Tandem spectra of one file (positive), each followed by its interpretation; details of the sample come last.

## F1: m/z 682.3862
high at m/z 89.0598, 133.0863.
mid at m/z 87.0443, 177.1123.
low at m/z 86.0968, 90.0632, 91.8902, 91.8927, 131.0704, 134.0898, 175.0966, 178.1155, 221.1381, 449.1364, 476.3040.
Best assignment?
C28H60NO17+; most likely C28H56O17 as [M+NH4]+. No structure assigned. Class: Organooxygen compounds. Elutes at 153 s.
Peak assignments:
87.0443 C4H7O2+
89.0598 C4H9O2+
133.0863 C6H13O3+
177.1123 C8H17O4+
Chance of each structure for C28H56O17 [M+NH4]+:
OCCOCCOCCOCCOCCOCCOCCOCCOCCOCCOCCOC1OC(CO)C(O)C(O)C1O (in silico) (0.16)
not listed (0.84)

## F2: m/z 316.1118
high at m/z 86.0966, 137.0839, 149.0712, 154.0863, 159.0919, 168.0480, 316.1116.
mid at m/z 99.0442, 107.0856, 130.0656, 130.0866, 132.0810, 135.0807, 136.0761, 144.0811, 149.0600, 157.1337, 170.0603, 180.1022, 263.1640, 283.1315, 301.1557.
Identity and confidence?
C16H18N3O2S+; most likely C16H17N3O2S as [M+H]+. No structure assigned. Elutes at 163 s.
Peak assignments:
86.0966 C5H12N+
99.0442 C5H7O2+
107.0856 C8H11+
130.0656 C9H8N+ (loss of C7H10N2O2S)
130.0866 C6H12NO2+ (loss of C10H6N2S)
132.0810 C9H10N+ (loss of C7H8N2O2S)
135.0807 C9H11O+ (loss of C7H7N3OS)
136.0761 C8H10NO+ (loss of C8H8N2OS)
137.0839 C8H11NO+•
144.0811 C10H10N+ (loss of C6H8N2O2S)
149.0600 C9H9O2+ (loss of C7H9N3S)
149.0712 C8H9N2O+ (loss of C8H9NOS)
154.0863 C8H12NO2+ (loss of C8H6N2S)
159.0919 C10H11N2+ (loss of C6H7NO2S)
168.0480 C8H10NOS+ (loss of C8H8N2O)
170.0603 C11H8NO+ (loss of C5H10N2OS)
180.1022 C10H14NO2+ (loss of C6H4N2S)
283.1315 C16H17N3O2+•
316.1116 C16H18N3O2S+ (precursor)
Chance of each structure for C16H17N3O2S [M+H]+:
Omeprazole 4-desmethylthioether, COc1ccc2nc(SCc3[nH]cc(C)c(=O)c3C)[nH]c2c1 (0.30)
not listed (0.70)

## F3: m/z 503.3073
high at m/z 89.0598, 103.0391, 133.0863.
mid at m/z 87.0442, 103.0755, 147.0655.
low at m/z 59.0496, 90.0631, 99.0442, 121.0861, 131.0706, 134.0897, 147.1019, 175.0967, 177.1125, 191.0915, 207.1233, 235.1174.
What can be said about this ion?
Best structure, with high confidence: undecaethylene glycol, OCCOCCOCCOCCOCCOCCOCCOCCOCCOCCOCCO (C22H46O12, [M+H]+). Class: Organooxygen compounds. Elutes at 165 s.
Peak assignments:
59.0496 C3H7O+
87.0442 C4H7O2+
89.0598 C4H9O2+ (piece *CCOCCO)
99.0442 C5H7O2+
103.0391 C4H7O3+
103.0755 C5H11O2+
131.0706 C6H11O3+
133.0863 C6H13O3+ (piece *CCOCCOCCO)
147.0655 C6H11O4+
177.1125 C8H17O4+ (piece *CCOCCOCCOCCO)
235.1174 C10H19O6+
Chance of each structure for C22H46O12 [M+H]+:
undecaethylene glycol, OCCOCCOCCOCCOCCOCCOCCOCCOCCOCCOCCO (0.95)
not listed (0.05)

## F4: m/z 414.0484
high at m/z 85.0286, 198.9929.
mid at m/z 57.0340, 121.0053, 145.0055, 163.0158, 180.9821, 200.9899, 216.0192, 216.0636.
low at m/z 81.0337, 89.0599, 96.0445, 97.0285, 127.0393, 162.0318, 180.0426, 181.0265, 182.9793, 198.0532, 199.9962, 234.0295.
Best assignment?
C12H19Cl3O8, [M+NH4]+: Sucralose or an isomer (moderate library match). OC1C(CCl)OC(CCl)(OC2OC(CO)C(Cl)C(O)C2O)C1O. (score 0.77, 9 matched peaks). Elutes at 146 s.
Peak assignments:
85.0286 C4H5O2+
121.0053 C4H6ClO2+
127.0393 C6H7O3+
145.0055 C6H6ClO2+
162.0318 C6H9ClNO2+
163.0158 C6H8ClO3+
180.0426 C6H11ClNO3+
180.9821 C6H7Cl2O2+
198.9929 C6H9Cl2O3+

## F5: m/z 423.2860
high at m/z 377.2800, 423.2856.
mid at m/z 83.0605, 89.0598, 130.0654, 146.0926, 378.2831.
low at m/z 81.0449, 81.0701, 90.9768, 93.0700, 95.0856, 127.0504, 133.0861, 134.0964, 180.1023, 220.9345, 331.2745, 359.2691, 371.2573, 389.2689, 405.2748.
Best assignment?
C23H39N2O5+; most likely C23H38N2O5 as [M+H]+. No structure assigned. Elutes at 261 s.
Peak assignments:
81.0449 C4H5N2+
81.0701 C6H9+
83.0605 C4H7N2+
93.0700 C7H9+
95.0856 C7H11+
127.0504 C5H7N2O2+
130.0654 C9H8N+
134.0964 C9H12N+
180.1023 C10H14NO2+
331.2745 C21H35N2O+ (loss of C2H4O4)
359.2691 C22H35N2O2+ (loss of CH2O2 + H2O)
377.2800 C22H37N2O3+ (loss of CH2O2)
405.2748 C23H37N2O4+ (loss of H2O)
423.2856 C23H39N2O5+ (precursor)

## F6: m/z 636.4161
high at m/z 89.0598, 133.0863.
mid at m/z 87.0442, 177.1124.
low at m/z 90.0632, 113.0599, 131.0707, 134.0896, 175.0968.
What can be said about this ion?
C28H62NO14+; most likely C28H58O14 as [M+NH4]+. No structure assigned. Class: Organooxygen compounds. Elutes at 168 s.
Peak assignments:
87.0442 C4H7O2+
89.0598 C4H9O2+
131.0707 C6H11O3+
133.0863 C6H13O3+
177.1124 C8H17O4+
Chance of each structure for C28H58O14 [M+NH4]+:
CCOCCOCCOCCOCCOCCOCCOCCOCCOCCOCCOCCOCCOCCO (0.19)
OCCOCCOCCOCCOCCOCCOCCCCOCCOCCOCCOCCOCCOCCO (in silico) (0.13)
not listed (0.68)

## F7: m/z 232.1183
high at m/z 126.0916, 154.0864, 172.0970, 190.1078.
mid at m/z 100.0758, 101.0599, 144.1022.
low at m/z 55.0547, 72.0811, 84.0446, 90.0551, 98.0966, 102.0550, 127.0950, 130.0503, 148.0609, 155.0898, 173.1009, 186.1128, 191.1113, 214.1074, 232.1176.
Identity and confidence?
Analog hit: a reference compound | CC(=O)OC(C)C(NC(C)C(=O)O)C(=O)O | [M+H]+ | delta -1.9793 | +CH2 -O. Likely C10H17NO5, observed as [M+H]+. Treat the relationship as a lead only. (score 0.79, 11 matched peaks). Elutes at 123 s.
Peak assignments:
84.0446 C4H6NO+ (loss of C6H12O4)
98.0966 C6H12N+ (loss of C4H6O5)
100.0758 C5H10NO+ (loss of C5H8O4)
102.0550 C4H8NO2+ (loss of C6H10O3)
126.0916 C7H12NO+ (loss of C3H6O4)
130.0503 C5H8NO3+ (loss of C5H10O2)
144.1022 C7H14NO2+ (loss of C3H4O3)
154.0864 C8H12NO2+ (loss of C2H6O3)
172.0970 C8H14NO3+ (loss of C2H4O2)
186.1128 C9H16NO3+ (loss of CH2O2)
190.1078 C8H16NO4+ (loss of C2H2O)
214.1074 C10H16NO4+ (loss of H2O)
232.1176 C10H18NO5+ (precursor)

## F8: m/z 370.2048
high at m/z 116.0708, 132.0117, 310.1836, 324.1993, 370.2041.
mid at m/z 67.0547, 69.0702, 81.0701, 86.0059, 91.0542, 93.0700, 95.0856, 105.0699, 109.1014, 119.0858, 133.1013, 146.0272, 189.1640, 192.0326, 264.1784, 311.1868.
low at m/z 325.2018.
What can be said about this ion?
C19H32NO4S+; most likely C19H31NO4S as [M+H]+. No structure assigned. Class: Carboxylic acids and derivatives. Elutes at 259 s.
Peak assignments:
67.0547 C5H7+
69.0702 C5H9+
81.0701 C6H9+
86.0059 C3H4NS+
91.0542 C7H7+
93.0700 C7H9+
95.0856 C7H11+
105.0699 C8H9+
109.1014 C8H13+
116.0708 C5H10NO2+
119.0858 C9H11+
132.0117 C4H6NO2S+
133.1013 C10H13+
146.0272 C5H8NO2S+
189.1640 C14H21+ (loss of C5H11NO4S)
192.0326 C6H10NO4S+ (loss of C13H22)
264.1784 C16H26NS+ (loss of C3H6O4)
310.1836 C17H28NO2S+ (loss of C2H4O2)
324.1993 C18H30NO2S+ (loss of CH2O2)
370.2041 C19H32NO4S+ (precursor)

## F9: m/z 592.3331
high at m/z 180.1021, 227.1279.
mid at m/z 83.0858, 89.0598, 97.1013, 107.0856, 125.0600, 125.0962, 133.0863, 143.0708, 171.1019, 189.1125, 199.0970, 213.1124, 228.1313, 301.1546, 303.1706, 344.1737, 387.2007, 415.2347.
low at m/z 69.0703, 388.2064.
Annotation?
Composition C28H50NO12+; not identified further. Elutes at 270 s.
Peak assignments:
69.0703 C5H9+
83.0858 C6H11+
89.0598 C4H9O2+
97.1013 C7H13+
107.0856 C8H11+
125.0600 C7H9O2+
125.0962 C8H13O+
133.0863 C6H13O3+
143.0708 C7H11O3+
171.1019 C9H15O3+
180.1021 C10H14NO2+
189.1125 C9H17O4+
199.0970 C10H15O4+
213.1124 C11H17O4+
227.1279 C12H19O4+
387.2007 C19H31O8+
415.2347 C21H35O8+ (loss of C7H15NO4)

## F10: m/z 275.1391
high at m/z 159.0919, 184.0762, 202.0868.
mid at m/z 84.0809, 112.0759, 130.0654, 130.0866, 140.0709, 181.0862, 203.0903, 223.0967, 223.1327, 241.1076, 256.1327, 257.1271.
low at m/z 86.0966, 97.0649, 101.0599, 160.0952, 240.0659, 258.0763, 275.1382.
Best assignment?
C15H19N2O3+ fits the precursor and fragments; [M+H]+ of C15H18N2O3. Structure not assigned. Elutes at 150 s.
Peak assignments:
84.0809 C5H10N+ (loss of C10H9NO3)
86.0966 C5H12N+ (loss of C10H7NO3)
97.0649 C6H9O+ (loss of C9H10N2O2)
101.0599 C5H9O2+ (loss of C10H10N2O)
112.0759 C6H10NO+ (loss of C9H9NO2)
130.0654 C9H8N+ (loss of C6H11NO3)
130.0866 C6H12NO2+ (loss of C9H7NO)
140.0709 C7H10NO2+ (loss of C8H9NO)
159.0919 C10H11N2+ (loss of C5H8O3)
181.0862 C10H13O3+ (loss of C5H6N2)
184.0762 C12H10NO+ (loss of C3H9NO2)
202.0868 C12H12NO2+ (loss of C3H7NO)
275.1382 C15H19N2O3+ (precursor)

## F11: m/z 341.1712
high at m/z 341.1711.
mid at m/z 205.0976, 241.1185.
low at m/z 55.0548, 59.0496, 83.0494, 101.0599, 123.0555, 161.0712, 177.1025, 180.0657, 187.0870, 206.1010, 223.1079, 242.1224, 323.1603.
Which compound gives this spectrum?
C16H25N2O6+; most likely C16H24N2O6 as [M+H]+. No structure assigned. Elutes at 134 s.
Peak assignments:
55.0548 C4H7+
59.0496 C3H7O+
83.0494 C5H7O+
101.0599 C5H9O2+
123.0555 C6H7N2O+
177.1025 C10H13N2O+ (loss of C6H12O5)
187.0870 C11H11N2O+ (loss of C5H14O5)
205.0976 C11H13N2O2+ (loss of C5H12O4)
223.1079 C11H15N2O3+ (loss of C5H10O3)
241.1185 C11H17N2O4+ (loss of C5H8O2)
323.1603 C16H23N2O5+ (loss of H2O)
341.1711 C16H25N2O6+ (precursor)

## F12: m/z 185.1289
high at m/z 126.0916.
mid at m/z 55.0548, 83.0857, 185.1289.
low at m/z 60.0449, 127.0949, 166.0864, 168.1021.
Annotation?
Composition C9H17N2O2+; not identified further. Elutes at 119 s.
Peak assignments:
55.0548 C4H7+ (loss of C5H10N2O2)
83.0857 C6H11+ (loss of C3H6N2O2)
126.0916 C7H12NO+ (loss of C2H5NO)
168.1021 C9H14NO2+ (loss of NH3)
185.1289 C9H17N2O2+ (precursor)

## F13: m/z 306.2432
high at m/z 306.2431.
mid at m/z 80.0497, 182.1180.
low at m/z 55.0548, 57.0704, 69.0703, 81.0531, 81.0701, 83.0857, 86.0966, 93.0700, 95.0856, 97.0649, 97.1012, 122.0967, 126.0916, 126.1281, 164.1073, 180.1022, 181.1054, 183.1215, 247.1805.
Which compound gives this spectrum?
Composition C19H32NO2+; not identified further. Elutes at 232 s.
Peak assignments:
55.0548 C4H7+
69.0703 C5H9+
80.0497 C5H6N+
83.0857 C6H11+
97.1012 C7H13+
122.0967 C8H12N+ (loss of C11H20O2)
126.0916 C7H12NO+ (loss of C12H20O)
126.1281 C8H16N+ (loss of C11H16O2)
164.1073 C10H14NO+ (loss of C9H18O)
180.1022 C10H14NO2+ (loss of C9H18)
182.1180 C10H16NO2+ (loss of C9H16)
306.2431 C19H32NO2+ (precursor)
Chance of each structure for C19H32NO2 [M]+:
14-pyridin-1-ium-1-yltetradecanoic acid, O=C(O)CCCCCCCCCCCCC[n+]1ccccc1 (0.11)
not listed (0.89)

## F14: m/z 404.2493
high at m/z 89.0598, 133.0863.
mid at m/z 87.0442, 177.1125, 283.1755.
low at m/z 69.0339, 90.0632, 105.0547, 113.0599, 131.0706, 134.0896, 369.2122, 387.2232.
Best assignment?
C16H38NO10+; most likely C16H34O10 as [M+NH4]+. No structure assigned. Class: Organooxygen compounds. Elutes at 121 s.
Peak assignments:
69.0339 C4H5O+
87.0442 C4H7O2+
89.0598 C4H9O2+
105.0547 C4H9O3+
113.0599 C6H9O2+
133.0863 C6H13O3+
177.1125 C8H17O4+
283.1755 C12H27O7+ (loss of C4H11NO3)
369.2122 C16H33O9+ (loss of H2O + NH3)
387.2232 C16H35O10+ (loss of NH3)

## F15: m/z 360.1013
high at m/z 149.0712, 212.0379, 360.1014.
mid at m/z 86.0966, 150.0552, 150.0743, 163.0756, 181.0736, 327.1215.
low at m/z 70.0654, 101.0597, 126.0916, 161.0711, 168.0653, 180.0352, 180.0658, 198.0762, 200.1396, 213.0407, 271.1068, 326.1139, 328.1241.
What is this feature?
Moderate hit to Omeprazole sulfide 5-carboxylic acid, COc1ccc2[nH]c(SCc3ncc(C(=O)O)c(OC)c3C)nc2c1; C17H17N3O4S as [M+H]+. The formula is firmer than the structure. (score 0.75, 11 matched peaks). Elutes at 159 s.
Peak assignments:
149.0712 C8H9N2O+
150.0552 C8H8NO2+
161.0711 C9H9N2O+ (loss of C8H9NO3S)
180.0658 C9H10NO3+ (loss of C8H8N2OS)
212.0379 C9H10NO3S+ (loss of C8H8N2O)
326.1139 C17H16N3O4+ (loss of H2S)
327.1215 C17H17N3O4+•
360.1014 C17H18N3O4S+ (precursor)

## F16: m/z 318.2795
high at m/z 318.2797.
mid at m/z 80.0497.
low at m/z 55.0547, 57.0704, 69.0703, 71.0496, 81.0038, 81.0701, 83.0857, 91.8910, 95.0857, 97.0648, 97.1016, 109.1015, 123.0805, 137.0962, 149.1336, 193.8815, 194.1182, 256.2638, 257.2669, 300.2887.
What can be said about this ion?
Composition C21H36NO+; not identified further. Elutes at 268 s.
Peak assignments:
55.0547 C4H7+
57.0704 C4H9+
69.0703 C5H9+
71.0496 C4H7O+
80.0497 C5H6N+
81.0701 C6H9+
83.0857 C6H11+
95.0857 C7H11+
97.0648 C6H9O+
97.1016 C7H13+
109.1015 C8H13+
123.0805 C8H11O+ (loss of C13H25N)
137.0962 C9H13O+ (loss of C12H23N)
149.1336 C11H17+ (loss of C10H19NO)
318.2797 C21H36NO+ (precursor)

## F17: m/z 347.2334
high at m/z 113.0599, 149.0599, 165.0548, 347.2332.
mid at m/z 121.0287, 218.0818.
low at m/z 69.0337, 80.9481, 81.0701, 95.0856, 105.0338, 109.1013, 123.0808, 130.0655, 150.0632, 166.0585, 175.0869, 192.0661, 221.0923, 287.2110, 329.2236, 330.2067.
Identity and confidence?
Composition C20H31N2O3+; not identified further. Elutes at 261 s.
Peak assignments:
95.0856 C7H11+
113.0599 C6H9O2+
121.0287 C7H5O2+
149.0599 C9H9O2+ (loss of C11H22N2O)
165.0548 C9H9O3+ (loss of C11H22N2)
192.0661 C10H10NO3+ (loss of C10H21N)
218.0818 C12H12NO3+ (loss of C8H19N)
221.0923 C11H13N2O3+ (loss of C9H18)
330.2067 C20H28NO3+ (loss of NH3)
347.2332 C20H31N2O3+ (precursor)

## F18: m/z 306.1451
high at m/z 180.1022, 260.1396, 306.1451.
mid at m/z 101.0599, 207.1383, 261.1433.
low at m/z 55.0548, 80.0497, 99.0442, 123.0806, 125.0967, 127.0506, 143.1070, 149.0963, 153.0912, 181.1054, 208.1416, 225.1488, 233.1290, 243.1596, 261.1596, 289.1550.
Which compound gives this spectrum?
Formula C15H19N3O4 ([M+H]+), rings plus double bonds: 8. No structure assigned. Elutes at 147 s.
Peak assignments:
80.0497 C5H6N+
101.0599 C5H9O2+
149.0963 C10H13O+ (loss of C5H7N3O3)
180.1022 C10H14NO2+ (loss of C5H6N2O2)
207.1383 C13H19O2+ (loss of C2HN3O2)
260.1396 C14H18N3O2+ (loss of CH2O2)
306.1451 C15H20N3O4+ (precursor)

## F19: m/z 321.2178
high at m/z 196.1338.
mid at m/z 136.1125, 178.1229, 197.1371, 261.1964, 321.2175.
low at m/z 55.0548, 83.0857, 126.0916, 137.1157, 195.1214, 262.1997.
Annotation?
Ion formula probably C18H29N2O3+. Elutes at 229 s.
Peak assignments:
126.0916 C7H12NO+ (loss of C11H17NO2)
136.1125 C9H14N+ (loss of C9H15NO3)
178.1229 C11H16NO+ (loss of C7H13NO2)
196.1338 C11H18NO2+ (loss of C7H11NO)
261.1964 C16H25N2O+ (loss of C2H4O2)
321.2175 C18H29N2O3+ (precursor)

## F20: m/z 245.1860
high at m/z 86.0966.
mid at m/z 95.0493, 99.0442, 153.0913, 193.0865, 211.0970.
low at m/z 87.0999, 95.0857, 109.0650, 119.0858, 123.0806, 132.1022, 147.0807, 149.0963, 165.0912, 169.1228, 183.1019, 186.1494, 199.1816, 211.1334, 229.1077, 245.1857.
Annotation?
C12H25N2O3+; most likely C12H24N2O3 as [M+H]+. No structure assigned. Class: Carboxylic acids and derivatives. Elutes at 128 s.
Peak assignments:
86.0966 C5H12N+ (loss of C7H13NO3)
95.0493 C6H7O+ (loss of C6H18N2O2)
95.0857 C7H11+ (loss of C5H14N2O3)
99.0442 C5H7O2+ (loss of C7H18N2O)
109.0650 C7H9O+ (loss of C5H16N2O2)
119.0858 C9H11+ (loss of C3H14N2O3)
123.0806 C8H11O+ (loss of C4H14N2O2)
132.1022 C6H14NO2+ (loss of C6H11NO)
149.0963 C10H13O+ (loss of C2H12N2O2)
153.0913 C9H13O2+ (loss of C3H12N2O)
169.1228 C10H17O2+ (loss of C2H8N2O)
245.1857 C12H25N2O3+ (precursor)
Chance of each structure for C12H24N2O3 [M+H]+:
Leucylleucine, CC(C)CC(N)C(=O)NC(CC(C)C)C(=O)O (0.25)
H-Leu-Ile-OH, CCC(C)C(NC(=O)C(N)CC(C)C)C(=O)O (0.11)
H-Ile-Leu-OH, CCC(C)C(N)C(=O)NC(CC(C)C)C(=O)O (0.05)
not listed (0.59)

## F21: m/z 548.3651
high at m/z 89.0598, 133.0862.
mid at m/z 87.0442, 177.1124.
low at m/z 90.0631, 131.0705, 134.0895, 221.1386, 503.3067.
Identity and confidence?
C24H54NO12+; most likely C24H50O12 as [M+NH4]+. No structure assigned. Class: Organooxygen compounds. Elutes at 160 s.
Peak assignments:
87.0442 C4H7O2+
89.0598 C4H9O2+
133.0862 C6H13O3+
177.1124 C8H17O4+
Chance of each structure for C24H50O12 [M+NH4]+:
CCOCCOCCOCCOCCOCCOCCOCCOCCOCCOCCOCCO (in silico) (0.13)
not listed (0.87)

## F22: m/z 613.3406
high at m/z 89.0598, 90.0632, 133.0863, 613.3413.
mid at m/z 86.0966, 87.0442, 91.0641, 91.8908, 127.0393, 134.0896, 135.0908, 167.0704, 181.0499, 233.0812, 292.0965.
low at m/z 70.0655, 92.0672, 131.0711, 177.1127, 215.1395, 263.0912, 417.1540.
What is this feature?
Best structure, with high confidence: HO-PEG13-OH, OCCOCCOCCOCCOCCOCCOCCOCCOCCOCCOCCOCCOCCO (C26H54O14, [M+Na]+). Class: Organooxygen compounds. This ion alone may not settle the call. Elutes at 168 s.
Peak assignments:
87.0442 C4H7O2+
89.0598 C4H9O2+ (piece *CCOCCO)
127.0393 C6H7O3+
131.0711 C6H11O3+
133.0863 C6H13O3+ (piece *CCOCCOCCO)
167.0704 C9H11O3+
177.1127 C8H17O4+ (piece *CCOCCOCCOCCO)
181.0499 C9H9O4+
233.0812 C13H13O4+
263.0912 C14H15O5+
613.3413 C26H54NaO14+ (precursor)

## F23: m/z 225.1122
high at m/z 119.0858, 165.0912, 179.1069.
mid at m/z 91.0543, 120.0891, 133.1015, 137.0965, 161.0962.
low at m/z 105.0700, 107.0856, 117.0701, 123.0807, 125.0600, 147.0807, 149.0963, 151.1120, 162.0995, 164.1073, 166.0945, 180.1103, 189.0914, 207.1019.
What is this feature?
Composition C12H17O4+; not identified further. Elutes at 160 s.
Peak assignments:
91.0543 C7H7+ (loss of C5H10O4)
107.0856 C8H11+ (loss of C4H6O4)
117.0701 C9H9+ (loss of C3H8O4)
119.0858 C9H11+ (loss of C3H6O4)
125.0600 C7H9O2+ (loss of C5H8O2)
133.1015 C10H13+ (loss of C2H4O4)
137.0965 C9H13O+ (loss of C3H4O3)
147.0807 C10H11O+ (loss of C2H6O3)
161.0962 C11H13O+ (loss of CH2O2 + H2O)
165.0912 C10H13O2+ (loss of C2H4O2)
179.1069 C11H15O2+ (loss of CH2O2)
189.0914 C12H13O2+ (loss of 2 H2O)

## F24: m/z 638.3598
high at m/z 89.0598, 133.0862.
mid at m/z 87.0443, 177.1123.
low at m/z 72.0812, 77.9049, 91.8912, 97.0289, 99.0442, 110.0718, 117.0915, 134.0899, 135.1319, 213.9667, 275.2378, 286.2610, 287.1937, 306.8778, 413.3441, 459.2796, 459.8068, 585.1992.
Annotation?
C26H56NO16+; most likely C26H52O16 as [M+NH4]+. No structure assigned. Class: Organooxygen compounds. Elutes at 150 s.
Peak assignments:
87.0443 C4H7O2+
89.0598 C4H9O2+
133.0862 C6H13O3+
177.1123 C8H17O4+
459.2796 C20H43O11+ (loss of C6H13NO5)
Chance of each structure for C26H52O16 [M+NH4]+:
OCCOCCOCCOCCOCCOCCOCCOCCOCCOCCOC1OC(CO)C(O)C(O)C1O (in silico) (0.18)
OCCOCCOCCOCCOCCOCCOCCOCCOCCOCCOCC1OC(O)C(O)C(O)C1O (0.04)
not listed (0.78)

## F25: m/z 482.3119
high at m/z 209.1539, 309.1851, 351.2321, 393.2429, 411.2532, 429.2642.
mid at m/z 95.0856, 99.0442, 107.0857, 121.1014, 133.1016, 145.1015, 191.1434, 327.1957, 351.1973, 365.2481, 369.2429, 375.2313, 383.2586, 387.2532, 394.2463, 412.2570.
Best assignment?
C26H44NO7+; most likely C26H40O7 as [M+NH4]+. No structure assigned. Elutes at 238 s.
Peak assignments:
95.0856 C7H11+
99.0442 C5H7O2+
107.0857 C8H11+
121.1014 C9H13+
133.1016 C10H13+
145.1015 C11H13+
191.1434 C13H19O+
209.1539 C13H21O2+
351.1973 C23H27O3+ (loss of C3H17NO4)
351.2321 C24H31O2+ (loss of C2H13NO5)
365.2481 C25H33O2+ (loss of CH11NO5)
369.2429 C24H33O3+ (loss of C2H11NO4)
383.2586 C25H35O3+ (loss of CH9NO4)
387.2532 C24H35O4+ (loss of C2H9NO3)
393.2429 C26H33O3+ (loss of H11NO4)
411.2532 C26H35O4+ (loss of H9NO3)
429.2642 C26H37O5+ (loss of 2 H2O + NH3)

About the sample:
Organism or sample type: Homo sapiens
Acquired on: Q Exactive
Study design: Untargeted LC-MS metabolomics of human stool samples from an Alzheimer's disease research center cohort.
Run details: material: stool
Project: U19 Stanford ADRC Samples
Tags: metabolomics, stool samples
